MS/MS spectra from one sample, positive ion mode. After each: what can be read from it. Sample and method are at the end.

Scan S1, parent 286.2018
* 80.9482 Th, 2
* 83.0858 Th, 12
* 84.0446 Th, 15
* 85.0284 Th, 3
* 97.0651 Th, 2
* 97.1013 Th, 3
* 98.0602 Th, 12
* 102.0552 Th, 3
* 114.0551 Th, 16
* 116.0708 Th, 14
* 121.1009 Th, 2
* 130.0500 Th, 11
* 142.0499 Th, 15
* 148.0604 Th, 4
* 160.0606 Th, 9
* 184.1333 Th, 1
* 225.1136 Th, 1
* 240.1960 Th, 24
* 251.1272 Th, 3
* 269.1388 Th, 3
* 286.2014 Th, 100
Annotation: Ion formula C15H28NO4+; adduct and structure open. Likely class: Carboxylic acids and derivatives. (p = 1.00). tR 6.0 min.
Fragment ions: 83.0858 C6H11+; 84.0446 C4H6NO+; 85.0284 C4H5O2+; 97.0651 C6H9O+; 97.1013 C7H13+; 98.0602 C5H8NO+; 102.0552 C4H8NO2+; 114.0551 C5H8NO2+; 116.0708 C5H10NO2+; 130.0500 C5H8NO3+; 142.0499 C6H8NO3+; 148.0604 C5H10NO4+; 160.0606 C6H10NO4+; 184.1333 C10H18NO2+; 240.1960 C14H26NO2+ (loss of CH2O2); 286.2014 C15H28NO4+ (precursor)

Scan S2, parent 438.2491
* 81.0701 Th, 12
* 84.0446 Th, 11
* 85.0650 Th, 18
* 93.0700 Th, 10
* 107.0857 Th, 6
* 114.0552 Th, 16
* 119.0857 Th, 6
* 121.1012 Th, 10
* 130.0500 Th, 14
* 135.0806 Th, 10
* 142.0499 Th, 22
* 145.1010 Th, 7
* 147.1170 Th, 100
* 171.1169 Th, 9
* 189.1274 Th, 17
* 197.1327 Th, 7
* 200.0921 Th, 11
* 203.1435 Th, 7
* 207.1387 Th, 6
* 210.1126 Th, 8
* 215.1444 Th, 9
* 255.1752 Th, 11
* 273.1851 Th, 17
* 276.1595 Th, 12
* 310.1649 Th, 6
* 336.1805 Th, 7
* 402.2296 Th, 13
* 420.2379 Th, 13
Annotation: Tentative composition C23H36NO7+. (p = 0.83). tR 6.0 min.
Fragment ions: 81.0701 C6H9+; 84.0446 C4H6NO+; 85.0650 C5H9O+; 93.0700 C7H9+; 107.0857 C8H11+; 114.0552 C5H8NO2+; 119.0857 C9H11+; 130.0500 C5H8NO3+; 135.0806 C9H11O+; 142.0499 C6H8NO3+; 145.1010 C11H13+; 147.1170 C11H15+; 171.1169 C13H15+; 189.1274 C13H17O+; 197.1327 C15H17+; 200.0921 C9H14NO4+; 203.1435 C14H19O+; 207.1387 C13H19O2+; 210.1126 C11H16NO3+; 255.1752 C18H23O+; 273.1851 C18H25O2+; 276.1595 C16H22NO3+; 310.1649 C16H24NO5+; 336.1805 C18H26NO5+; 420.2379 C23H34NO6+ (loss of H2O)

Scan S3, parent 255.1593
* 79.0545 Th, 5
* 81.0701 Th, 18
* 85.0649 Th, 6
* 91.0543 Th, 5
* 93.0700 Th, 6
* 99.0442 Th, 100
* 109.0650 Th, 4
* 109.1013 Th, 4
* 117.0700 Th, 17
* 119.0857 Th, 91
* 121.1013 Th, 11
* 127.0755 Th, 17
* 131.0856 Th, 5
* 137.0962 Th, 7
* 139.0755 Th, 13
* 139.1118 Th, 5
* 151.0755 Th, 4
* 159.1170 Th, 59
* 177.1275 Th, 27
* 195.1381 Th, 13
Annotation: Ion formula C14H23O4+; adduct and structure open. (p = 1.00). tR 6.0 min.
Fragment ions: 79.0545 C6H7+; 81.0701 C6H9+; 85.0649 C5H9O+; 91.0543 C7H7+; 93.0700 C7H9+; 99.0442 C5H7O2+; 109.0650 C7H9O+; 109.1013 C8H13+; 117.0700 C9H9+; 119.0857 C9H11+; 127.0755 C7H11O2+; 131.0856 C10H11+; 139.0755 C8H11O2+; 139.1118 C9H15O+; 151.0755 C9H11O2+; 159.1170 C12H15+ (loss of C2H8O4); 177.1275 C12H17O+ (loss of C2H6O3); 195.1381 C12H19O2+ (loss of C2H4O2)

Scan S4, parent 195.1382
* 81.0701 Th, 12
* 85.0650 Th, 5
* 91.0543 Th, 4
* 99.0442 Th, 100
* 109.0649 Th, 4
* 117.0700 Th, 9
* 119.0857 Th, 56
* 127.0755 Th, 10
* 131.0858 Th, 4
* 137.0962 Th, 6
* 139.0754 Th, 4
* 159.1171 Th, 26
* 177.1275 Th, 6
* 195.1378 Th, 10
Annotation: Ion formula C12H19O2+; adduct and structure open. (p = 0.99). tR 6.0 min.
Fragment ions: 81.0701 C6H9+; 85.0650 C5H9O+; 91.0543 C7H7+; 99.0442 C5H7O2+ (loss of C7H12); 109.0649 C7H9O+ (loss of C5H10O); 117.0700 C9H9+ (loss of C3H10O2); 119.0857 C9H11+ (loss of C3H8O2); 127.0755 C7H11O2+ (loss of C5H8); 131.0858 C10H11+ (loss of C2H8O2); 139.0754 C8H11O2+ (loss of C4H8); 159.1171 C12H15+ (loss of 2 H2O); 177.1275 C12H17O+ (loss of H2O); 195.1378 C12H19O2+ (precursor)

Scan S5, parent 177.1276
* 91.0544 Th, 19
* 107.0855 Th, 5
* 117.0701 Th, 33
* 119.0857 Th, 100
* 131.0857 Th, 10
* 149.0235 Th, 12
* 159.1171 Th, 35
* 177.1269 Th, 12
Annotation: Ion formula C12H17O+; adduct and structure open. (p = 1.00) Possibly an in-source product of S3. tR 6.1 min.
Fragment ions: 91.0544 C7H7+ (loss of C5H10O); 107.0855 C8H11+ (loss of C4H6O); 117.0701 C9H9+ (loss of C3H8O); 119.0857 C9H11+ (loss of C3H6O); 131.0857 C10H11+ (loss of C2H6O); 159.1171 C12H15+ (loss of H2O); 177.1269 C12H17O+ (precursor)

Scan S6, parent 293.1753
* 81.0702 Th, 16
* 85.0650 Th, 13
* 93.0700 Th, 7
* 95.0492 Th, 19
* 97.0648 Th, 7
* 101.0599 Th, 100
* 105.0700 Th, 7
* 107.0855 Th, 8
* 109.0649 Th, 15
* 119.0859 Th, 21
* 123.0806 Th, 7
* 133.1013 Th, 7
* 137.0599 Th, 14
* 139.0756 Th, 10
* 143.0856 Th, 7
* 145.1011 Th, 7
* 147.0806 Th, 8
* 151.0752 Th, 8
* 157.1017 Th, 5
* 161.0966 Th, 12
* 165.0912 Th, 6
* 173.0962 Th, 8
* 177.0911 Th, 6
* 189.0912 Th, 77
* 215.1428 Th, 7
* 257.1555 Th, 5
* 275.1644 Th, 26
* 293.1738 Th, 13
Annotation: Ion formula C17H25O4+; adduct and structure open. (p = 0.97). tR 6.1 min.
Fragment ions: 81.0702 C6H9+; 85.0650 C5H9O+; 93.0700 C7H9+; 95.0492 C6H7O+; 97.0648 C6H9O+; 101.0599 C5H9O2+; 105.0700 C8H9+; 107.0855 C8H11+; 109.0649 C7H9O+; 119.0859 C9H11+; 123.0806 C8H11O+; 133.1013 C10H13+; 137.0599 C8H9O2+; 139.0756 C8H11O2+; 143.0856 C11H11+; 145.1011 C11H13+; 147.0806 C10H11O+; 151.0752 C9H11O2+; 157.1017 C12H13+; 161.0966 C11H13O+; 165.0912 C10H13O2+; 173.0962 C12H13O+; 177.0911 C11H13O2+; 189.0912 C12H13O2+; 215.1428 C15H19O+ (loss of C2H6O3); 275.1644 C17H23O3+ (loss of H2O); 293.1738 C17H25O4+ (precursor)

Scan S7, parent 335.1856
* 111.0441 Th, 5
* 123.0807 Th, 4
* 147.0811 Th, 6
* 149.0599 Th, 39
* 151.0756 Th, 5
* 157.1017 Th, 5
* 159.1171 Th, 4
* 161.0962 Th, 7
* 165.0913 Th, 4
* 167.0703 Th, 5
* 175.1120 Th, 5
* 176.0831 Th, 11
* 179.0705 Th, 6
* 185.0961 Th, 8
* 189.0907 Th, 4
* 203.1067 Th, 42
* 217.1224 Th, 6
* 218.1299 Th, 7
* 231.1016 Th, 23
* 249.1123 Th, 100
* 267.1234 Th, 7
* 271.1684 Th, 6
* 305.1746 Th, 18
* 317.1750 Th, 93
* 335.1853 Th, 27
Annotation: Ion formula C19H27O5+; adduct and structure open. (p = 1.00). tR 6.2 min.
Fragment ions: 111.0441 C6H7O2+; 123.0807 C8H11O+; 147.0811 C10H11O+; 149.0599 C9H9O2+; 151.0756 C9H11O2+; 157.1017 C12H13+; 159.1171 C12H15+; 161.0962 C11H13O+; 165.0913 C10H13O2+; 167.0703 C9H11O3+; 175.1120 C12H15O+; 176.0831 C11H12O2+•; 179.0705 C10H11O3+; 185.0961 C13H13O+; 189.0907 C12H13O2+; 203.1067 C13H15O2+; 217.1224 C14H17O2+; 231.1016 C14H15O3+; 249.1123 C14H17O4+ (loss of C5H10O); 267.1234 C14H19O5+ (loss of C5H8); 305.1746 C18H25O4+ (loss of CH2O); 317.1750 C19H25O4+ (loss of H2O); 335.1853 C19H27O5+ (precursor)

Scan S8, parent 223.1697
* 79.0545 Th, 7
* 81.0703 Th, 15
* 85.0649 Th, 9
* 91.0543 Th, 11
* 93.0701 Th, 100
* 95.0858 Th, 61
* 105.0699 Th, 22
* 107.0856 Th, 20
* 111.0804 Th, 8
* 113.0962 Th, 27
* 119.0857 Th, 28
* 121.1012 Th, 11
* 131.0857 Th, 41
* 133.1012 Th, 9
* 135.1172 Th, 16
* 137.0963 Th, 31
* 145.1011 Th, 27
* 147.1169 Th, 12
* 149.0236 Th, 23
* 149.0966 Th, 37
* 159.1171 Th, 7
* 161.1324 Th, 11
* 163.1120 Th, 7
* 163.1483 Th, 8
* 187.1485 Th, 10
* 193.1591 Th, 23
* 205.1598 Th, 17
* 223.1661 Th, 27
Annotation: Likely formula C14H22O2 ([M+H]+, ion C14H23O2+). (p = 0.72). tR 6.3 min.
Fragment ions: 79.0545 C6H7+; 81.0703 C6H9+; 85.0649 C5H9O+; 91.0543 C7H7+; 93.0701 C7H9+; 95.0858 C7H11+; 105.0699 C8H9+; 107.0856 C8H11+; 111.0804 C7H11O+; 113.0962 C7H13O+; 119.0857 C9H11+; 133.1012 C10H13+ (loss of C4H10O2); 135.1172 C10H15+ (loss of C4H8O2); 145.1011 C11H13+ (loss of C3H10O2); 147.1169 C11H15+ (loss of C3H8O2); 149.0966 C10H13O+ (loss of C4H10O); 159.1171 C12H15+ (loss of C2H8O2); 161.1324 C12H17+ (loss of C2H6O2); 163.1120 C11H15O+ (loss of C3H8O); 163.1483 C12H19+ (loss of C2H4O2); 187.1485 C14H19+ (loss of 2 H2O); 193.1591 C13H21O+ (loss of CH2O); 205.1598 C14H21O+ (loss of H2O)

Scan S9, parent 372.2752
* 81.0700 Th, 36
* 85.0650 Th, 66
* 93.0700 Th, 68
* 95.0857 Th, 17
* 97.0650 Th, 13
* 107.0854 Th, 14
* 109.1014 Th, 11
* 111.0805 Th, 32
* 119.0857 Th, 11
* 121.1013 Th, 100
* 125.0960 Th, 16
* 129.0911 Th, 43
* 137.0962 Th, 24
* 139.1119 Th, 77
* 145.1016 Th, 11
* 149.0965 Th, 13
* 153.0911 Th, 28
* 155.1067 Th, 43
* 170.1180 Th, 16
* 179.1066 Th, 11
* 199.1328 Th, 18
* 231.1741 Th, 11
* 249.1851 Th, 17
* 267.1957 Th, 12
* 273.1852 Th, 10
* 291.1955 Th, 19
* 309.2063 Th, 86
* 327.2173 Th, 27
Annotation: Ion formula C20H38NO5+; adduct and structure open. (p = 0.98). tR 6.4 min.
Fragment ions: 81.0700 C6H9+; 85.0650 C5H9O+; 93.0700 C7H9+; 95.0857 C7H11+; 97.0650 C6H9O+; 107.0854 C8H11+; 109.1014 C8H13+; 111.0805 C7H11O+; 119.0857 C9H11+; 125.0960 C8H13O+; 129.0911 C7H13O2+; 139.1119 C9H15O+; 145.1016 C11H13+; 149.0965 C10H13O+; 153.0911 C9H13O2+; 155.1067 C9H15O2+; 170.1180 C9H16NO2+; 179.1066 C11H15O2+; 199.1328 C11H19O3+; 267.1957 C16H27O3+; 273.1852 C18H25O2+ (loss of C2H13NO3); 291.1955 C18H27O3+ (loss of C2H11NO2); 309.2063 C18H29O4+ (loss of C2H9NO); 327.2173 C18H31O5+ (loss of C2H7N)

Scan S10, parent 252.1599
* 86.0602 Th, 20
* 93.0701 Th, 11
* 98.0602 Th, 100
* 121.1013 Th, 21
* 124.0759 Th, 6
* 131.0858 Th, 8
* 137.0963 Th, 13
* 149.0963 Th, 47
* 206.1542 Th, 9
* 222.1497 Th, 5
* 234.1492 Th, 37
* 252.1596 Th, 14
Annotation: Ion formula C14H22NO3+; adduct and structure open. (p = 1.00). tR 6.4 min.
Fragment ions: 86.0602 C4H8NO+; 93.0701 C7H9+; 98.0602 C5H8NO+; 124.0759 C7H10NO+; 131.0858 C10H11+; 149.0963 C10H13O+; 206.1542 C13H20NO+ (loss of CH2O2); 222.1497 C13H20NO2+ (loss of CH2O); 234.1492 C14H20NO2+ (loss of H2O); 252.1596 C14H22NO3+ (precursor)

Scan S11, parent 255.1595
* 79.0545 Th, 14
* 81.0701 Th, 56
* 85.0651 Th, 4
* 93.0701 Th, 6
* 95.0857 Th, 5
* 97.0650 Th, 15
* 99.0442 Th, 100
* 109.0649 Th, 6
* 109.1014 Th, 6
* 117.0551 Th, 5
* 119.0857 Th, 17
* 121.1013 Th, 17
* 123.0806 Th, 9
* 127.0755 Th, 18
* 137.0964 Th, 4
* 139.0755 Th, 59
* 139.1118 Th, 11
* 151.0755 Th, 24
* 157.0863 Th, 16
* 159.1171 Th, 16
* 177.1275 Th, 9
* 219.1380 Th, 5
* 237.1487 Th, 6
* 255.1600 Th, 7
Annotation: Ion formula C14H23O4+; adduct and structure open. (p = 1.00). tR 6.4 min.
Fragment ions: 79.0545 C6H7+; 81.0701 C6H9+; 85.0651 C5H9O+; 93.0701 C7H9+; 95.0857 C7H11+; 97.0650 C6H9O+; 99.0442 C5H7O2+; 109.0649 C7H9O+; 109.1014 C8H13+; 117.0551 C5H9O3+; 119.0857 C9H11+; 123.0806 C8H11O+; 127.0755 C7H11O2+; 139.0755 C8H11O2+; 139.1118 C9H15O+; 151.0755 C9H11O2+; 157.0863 C8H13O3+ (loss of C6H10O); 159.1171 C12H15+ (loss of C2H8O4); 177.1275 C12H17O+ (loss of C2H6O3); 219.1380 C14H19O2+ (loss of 2 H2O); 237.1487 C14H21O3+ (loss of H2O); 255.1600 C14H23O4+ (precursor)

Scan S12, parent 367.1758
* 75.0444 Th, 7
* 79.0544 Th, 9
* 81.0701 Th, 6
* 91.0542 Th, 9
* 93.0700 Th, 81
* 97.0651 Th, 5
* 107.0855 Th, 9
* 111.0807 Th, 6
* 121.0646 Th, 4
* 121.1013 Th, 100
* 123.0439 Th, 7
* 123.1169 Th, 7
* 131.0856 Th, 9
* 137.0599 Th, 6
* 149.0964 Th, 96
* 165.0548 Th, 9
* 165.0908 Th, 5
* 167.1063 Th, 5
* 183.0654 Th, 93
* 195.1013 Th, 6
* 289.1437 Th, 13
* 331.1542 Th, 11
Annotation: Likely formula C19H26O7 ([M+H]+, ion C19H27O7+). (p = 0.83). tR 6.5 min.
Fragment ions: 75.0444 C3H7O2+; 79.0544 C6H7+; 81.0701 C6H9+; 91.0542 C7H7+; 93.0700 C7H9+; 97.0651 C6H9O+; 107.0855 C8H11+; 111.0807 C7H11O+; 121.0646 C8H9O+; 123.0439 C7H7O2+; 123.1169 C9H15+; 131.0856 C10H11+; 137.0599 C8H9O2+; 149.0964 C10H13O+; 165.0548 C9H9O3+; 165.0908 C10H13O2+; 167.1063 C10H15O2+; 183.0654 C9H11O4+; 195.1013 C11H15O3+; 289.1437 C17H21O4+ (loss of C2H6O3); 331.1542 C19H23O5+ (loss of 2 H2O)

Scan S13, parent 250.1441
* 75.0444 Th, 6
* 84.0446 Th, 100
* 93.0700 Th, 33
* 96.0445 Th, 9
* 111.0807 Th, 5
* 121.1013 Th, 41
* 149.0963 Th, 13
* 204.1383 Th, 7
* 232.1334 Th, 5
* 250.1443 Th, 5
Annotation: Ion formula C14H20NO3+; adduct and structure open. (p = 1.00). tR 6.5 min.
Fragment ions: 75.0444 C3H7O2+; 84.0446 C4H6NO+; 93.0700 C7H9+; 96.0445 C5H6NO+; 111.0807 C7H11O+; 149.0963 C10H13O+; 204.1383 C13H18NO+ (loss of CH2O2); 232.1334 C14H18NO2+ (loss of H2O); 250.1443 C14H20NO3+ (precursor)

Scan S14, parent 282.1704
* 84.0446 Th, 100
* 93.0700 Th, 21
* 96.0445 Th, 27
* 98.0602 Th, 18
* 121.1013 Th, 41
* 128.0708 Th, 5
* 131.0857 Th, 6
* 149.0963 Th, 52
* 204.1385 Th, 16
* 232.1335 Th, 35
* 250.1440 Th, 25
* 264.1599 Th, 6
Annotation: Ion formula C15H24NO4+; adduct and structure open. (p = 1.00). tR 6.5 min.
Fragment ions: 84.0446 C4H6NO+; 93.0700 C7H9+; 96.0445 C5H6NO+; 98.0602 C5H8NO+; 128.0708 C6H10NO2+; 131.0857 C10H11+; 149.0963 C10H13O+; 204.1385 C13H18NO+ (loss of C2H6O3); 232.1335 C14H18NO2+ (loss of CH6O2); 250.1440 C14H20NO3+ (loss of CH4O); 264.1599 C15H22NO3+ (loss of H2O)

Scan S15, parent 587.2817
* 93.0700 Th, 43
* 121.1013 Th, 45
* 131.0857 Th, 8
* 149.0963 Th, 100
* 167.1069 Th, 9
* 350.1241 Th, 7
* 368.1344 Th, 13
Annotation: Ion formula C27H43N2O12+; adduct and structure open. Another ion of the same compound would help confirm this. (p = 0.94). tR 6.5 min.
Fragment ions: 93.0700 C7H9+; 131.0857 C10H11+; 149.0963 C10H13O+; 167.1069 C10H15O2+; 350.1241 C17H20NO7+; 368.1344 C17H22NO8+

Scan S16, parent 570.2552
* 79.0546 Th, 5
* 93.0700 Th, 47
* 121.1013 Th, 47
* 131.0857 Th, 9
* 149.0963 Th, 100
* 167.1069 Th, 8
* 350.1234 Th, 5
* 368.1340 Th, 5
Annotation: Ion formula C27H40NO12+; adduct and structure open. (p = 1.00). tR 6.5 min.
Fragment ions: 79.0546 C6H7+; 93.0700 C7H9+; 131.0857 C10H11+; 149.0963 C10H13O+; 167.1069 C10H15O2+; 350.1234 C17H20NO7+; 368.1340 C17H22NO8+

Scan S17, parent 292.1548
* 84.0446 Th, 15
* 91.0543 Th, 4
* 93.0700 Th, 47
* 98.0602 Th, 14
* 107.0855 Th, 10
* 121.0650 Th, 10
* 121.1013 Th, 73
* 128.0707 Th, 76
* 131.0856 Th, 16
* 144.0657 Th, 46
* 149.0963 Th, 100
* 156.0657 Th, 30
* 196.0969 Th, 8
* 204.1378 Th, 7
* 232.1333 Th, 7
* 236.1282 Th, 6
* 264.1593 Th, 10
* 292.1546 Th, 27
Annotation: Ion formula C16H22NO4+; adduct and structure open. Likely class: Carboxylic acids and derivatives. (p = 1.00). tR 6.6 min.
Fragment ions: 84.0446 C4H6NO+; 91.0543 C7H7+; 93.0700 C7H9+; 98.0602 C5H8NO+; 107.0855 C8H11+; 121.0650 C8H9O+; 128.0707 C6H10NO2+; 131.0856 C10H11+; 144.0657 C6H10NO3+; 149.0963 C10H13O+; 156.0657 C7H10NO3+; 196.0969 C10H14NO3+ (loss of C6H8O); 204.1378 C13H18NO+ (loss of C3H4O3); 232.1333 C14H18NO2+ (loss of C2H4O2); 236.1282 C13H18NO3+ (loss of C3H4O); 264.1593 C15H22NO3+ (loss of CO); 292.1546 C16H22NO4+ (precursor)

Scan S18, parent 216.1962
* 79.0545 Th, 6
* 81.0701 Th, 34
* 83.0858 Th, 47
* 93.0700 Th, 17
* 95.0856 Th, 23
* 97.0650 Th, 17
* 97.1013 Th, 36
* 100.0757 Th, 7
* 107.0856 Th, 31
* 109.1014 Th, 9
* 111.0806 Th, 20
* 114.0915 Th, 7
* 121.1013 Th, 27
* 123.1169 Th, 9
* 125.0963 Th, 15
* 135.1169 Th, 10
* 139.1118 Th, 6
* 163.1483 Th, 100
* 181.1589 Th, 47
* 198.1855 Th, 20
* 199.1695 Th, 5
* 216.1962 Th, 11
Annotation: Ion formula C12H26NO2+; adduct and structure open. (p = 1.00). tR 6.6 min.
Fragment ions: 79.0545 C6H7+; 81.0701 C6H9+; 83.0858 C6H11+; 93.0700 C7H9+; 95.0856 C7H11+; 97.0650 C6H9O+; 97.1013 C7H13+; 100.0757 C5H10NO+; 107.0856 C8H11+; 109.1014 C8H13+; 111.0806 C7H11O+; 114.0915 C6H12NO+; 123.1169 C9H15+ (loss of C3H11NO2); 135.1169 C10H15+ (loss of C2H11NO2); 139.1118 C9H15O+ (loss of C3H11NO); 163.1483 C12H19+ (loss of 2 H2O + NH3); 181.1589 C12H21O+ (loss of H2O + NH3); 198.1855 C12H24NO+ (loss of H2O); 199.1695 C12H23O2+ (loss of NH3); 216.1962 C12H26NO2+ (precursor)

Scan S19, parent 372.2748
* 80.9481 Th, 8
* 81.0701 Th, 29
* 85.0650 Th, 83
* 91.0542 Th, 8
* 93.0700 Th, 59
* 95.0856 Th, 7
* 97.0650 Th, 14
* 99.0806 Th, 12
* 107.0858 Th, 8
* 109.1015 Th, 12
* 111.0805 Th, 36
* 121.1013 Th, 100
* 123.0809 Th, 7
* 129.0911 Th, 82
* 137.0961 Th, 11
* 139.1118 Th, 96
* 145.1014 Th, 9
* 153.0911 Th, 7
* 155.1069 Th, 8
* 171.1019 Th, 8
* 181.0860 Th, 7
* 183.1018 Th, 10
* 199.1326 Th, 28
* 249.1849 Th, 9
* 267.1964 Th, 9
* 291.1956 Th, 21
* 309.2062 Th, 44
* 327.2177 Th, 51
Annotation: Ion formula C20H38NO5+; adduct and structure open. (p = 0.98). tR 6.7 min.
Fragment ions: 81.0701 C6H9+; 85.0650 C5H9O+; 91.0542 C7H7+; 93.0700 C7H9+; 95.0856 C7H11+; 97.0650 C6H9O+; 99.0806 C6H11O+; 107.0858 C8H11+; 109.1015 C8H13+; 111.0805 C7H11O+; 123.0809 C8H11O+; 129.0911 C7H13O2+; 139.1118 C9H15O+; 145.1014 C11H13+; 153.0911 C9H13O2+; 155.1069 C9H15O2+; 171.1019 C9H15O3+; 181.0860 C10H13O3+; 183.1018 C10H15O3+; 199.1326 C11H19O3+; 267.1964 C16H27O3+; 291.1956 C18H27O3+ (loss of C2H11NO2); 309.2062 C18H29O4+ (loss of C2H9NO); 327.2177 C18H31O5+ (loss of C2H7N)

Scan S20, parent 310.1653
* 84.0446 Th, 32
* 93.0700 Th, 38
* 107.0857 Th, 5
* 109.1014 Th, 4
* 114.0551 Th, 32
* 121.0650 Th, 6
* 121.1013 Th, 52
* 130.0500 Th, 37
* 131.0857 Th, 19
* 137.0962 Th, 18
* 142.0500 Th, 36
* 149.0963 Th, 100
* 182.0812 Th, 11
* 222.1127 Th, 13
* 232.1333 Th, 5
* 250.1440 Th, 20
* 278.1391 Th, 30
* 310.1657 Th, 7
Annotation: Ion formula C16H24NO5+; adduct and structure open. (p = 1.00). tR 6.7 min.
Fragment ions: 84.0446 C4H6NO+; 93.0700 C7H9+; 107.0857 C8H11+; 109.1014 C8H13+; 114.0551 C5H8NO2+; 121.0650 C8H9O+; 130.0500 C5H8NO3+; 131.0857 C10H11+; 142.0500 C6H8NO3+; 149.0963 C10H13O+; 182.0812 C9H12NO3+; 222.1127 C12H16NO3+ (loss of C4H8O2); 232.1333 C14H18NO2+ (loss of C2H6O3); 250.1440 C14H20NO3+ (loss of C2H4O2); 278.1391 C15H20NO4+ (loss of CH4O); 310.1657 C16H24NO5+ (precursor)

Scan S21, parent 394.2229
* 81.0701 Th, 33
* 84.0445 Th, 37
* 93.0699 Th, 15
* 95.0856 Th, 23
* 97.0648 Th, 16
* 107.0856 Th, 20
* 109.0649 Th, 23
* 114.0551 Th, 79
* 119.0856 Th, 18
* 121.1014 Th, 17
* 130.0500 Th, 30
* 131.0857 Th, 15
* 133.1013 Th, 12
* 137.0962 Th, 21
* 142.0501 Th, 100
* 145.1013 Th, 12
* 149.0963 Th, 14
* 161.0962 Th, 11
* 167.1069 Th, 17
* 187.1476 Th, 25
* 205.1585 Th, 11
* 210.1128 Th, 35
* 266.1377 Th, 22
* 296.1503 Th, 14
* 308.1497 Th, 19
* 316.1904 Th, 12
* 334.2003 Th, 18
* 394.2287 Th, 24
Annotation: Likely formula C21H31NO6 ([M+H]+, ion C21H32NO6+). (p = 0.78). tR 6.7 min.
Fragment ions: 81.0701 C6H9+; 84.0445 C4H6NO+; 93.0699 C7H9+; 95.0856 C7H11+; 97.0648 C6H9O+; 107.0856 C8H11+; 109.0649 C7H9O+; 114.0551 C5H8NO2+; 119.0856 C9H11+; 130.0500 C5H8NO3+; 131.0857 C10H11+; 133.1013 C10H13+; 142.0501 C6H8NO3+; 145.1013 C11H13+; 149.0963 C10H13O+; 161.0962 C11H13O+; 167.1069 C10H15O2+; 187.1476 C14H19+; 205.1585 C14H21O+; 210.1128 C11H16NO3+; 296.1503 C15H22NO5+ (loss of C6H10O); 308.1497 C16H22NO5+ (loss of C5H10O); 316.1904 C19H26NO3+ (loss of C2H6O3)

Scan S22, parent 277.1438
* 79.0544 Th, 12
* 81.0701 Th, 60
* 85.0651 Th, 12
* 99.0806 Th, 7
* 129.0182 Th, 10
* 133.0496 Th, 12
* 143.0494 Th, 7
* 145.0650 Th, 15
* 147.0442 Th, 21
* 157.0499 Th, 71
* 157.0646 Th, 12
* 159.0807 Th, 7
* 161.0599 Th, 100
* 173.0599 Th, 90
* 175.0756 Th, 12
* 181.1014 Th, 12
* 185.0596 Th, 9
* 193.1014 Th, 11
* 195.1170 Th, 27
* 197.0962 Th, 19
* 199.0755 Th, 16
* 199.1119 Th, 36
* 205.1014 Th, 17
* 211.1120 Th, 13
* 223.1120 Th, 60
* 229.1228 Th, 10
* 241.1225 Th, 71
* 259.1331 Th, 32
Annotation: Ion formula C16H21O4+; adduct and structure open. (p = 1.00). tR 6.8 min.
Fragment ions: 79.0544 C6H7+; 81.0701 C6H9+; 85.0651 C5H9O+; 99.0806 C6H11O+; 129.0182 C5H5O4+; 133.0496 C5H9O4+; 143.0494 C10H7O+; 145.0650 C10H9O+; 147.0442 C9H7O2+; 157.0499 C7H9O4+; 157.0646 C11H9O+; 159.0807 C11H11O+; 161.0599 C10H9O2+; 173.0599 C11H9O2+; 175.0756 C11H11O2+; 181.1014 C14H13+ (loss of C2H8O4); 193.1014 C15H13+ (loss of CH8O4); 195.1170 C15H15+ (loss of CH6O4); 197.0962 C14H13O+ (loss of C2H8O3); 199.0755 C13H11O2+ (loss of C3H10O2); 199.1119 C14H15O+ (loss of C2H6O3); 205.1014 C16H13+ (loss of H8O4); 211.1120 C15H15O+ (loss of CH6O3); 223.1120 C16H15O+ (loss of 3 H2O); 229.1228 C15H17O2+ (loss of CH4O2); 241.1225 C16H17O2+ (loss of 2 H2O); 259.1331 C16H19O3+ (loss of H2O)

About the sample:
MS platform: Q Exactive
Run type: standard
Method: Q Exactive
Material: 7'-COOH-L-NGG
Dataset: 220420 PcuspJA EnvMetabOrbi
MassIVE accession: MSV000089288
